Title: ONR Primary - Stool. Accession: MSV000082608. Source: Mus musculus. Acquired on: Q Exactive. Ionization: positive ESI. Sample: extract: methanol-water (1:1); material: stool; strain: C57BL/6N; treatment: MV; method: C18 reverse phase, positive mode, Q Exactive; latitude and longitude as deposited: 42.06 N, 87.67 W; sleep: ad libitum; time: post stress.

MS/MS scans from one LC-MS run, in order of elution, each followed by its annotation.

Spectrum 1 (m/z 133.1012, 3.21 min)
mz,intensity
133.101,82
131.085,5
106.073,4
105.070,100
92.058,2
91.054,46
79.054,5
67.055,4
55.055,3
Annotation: Composition C10H13+; not identified further. Confidence 1.00.
Annotated peaks: 79.054: C6H7+ (C4H6 lost); 91.054: C7H7+ (C3H6 lost); 105.070: C8H9+ (C2H4 lost); 133.101: precursor

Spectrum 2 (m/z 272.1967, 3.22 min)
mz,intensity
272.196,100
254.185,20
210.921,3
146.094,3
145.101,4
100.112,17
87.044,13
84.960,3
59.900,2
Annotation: Best ion formula, uncertain: C13H26N3O3+. Confidence 0.52.
Annotated peaks: 87.044: C4H7O2+; 100.112: C6H14N+; 145.101: C11H13+; 254.185: C13H24N3O2+ (H2O lost); 272.196: precursor

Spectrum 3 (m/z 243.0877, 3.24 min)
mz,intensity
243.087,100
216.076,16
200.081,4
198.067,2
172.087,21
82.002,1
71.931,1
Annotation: Best structure, with high confidence: lumichrome, Cc1cc2nc3[nH]c(=O)[nH]c(=O)c3nc2cc1C (C12H10N4O2, [M+H]+). Class: Pteridines and derivatives. Confidence 0.95.
Annotated peaks: 172.087: C10H10N3+ (C2HNO2 lost); 198.067: C11H8N3O+ (CH3NO lost); 200.081: C11H10N3O+ (HNCO lost); 216.076: C11H10N3O2+ (HCN lost); 243.087: precursor
Candidates for C12H10N4O2 [M+H]+, with the chance of each: 95% lumichrome, Cc1cc2nc3[nH]c(=O)[nH]c(=O)c3nc2cc1C; 5% other
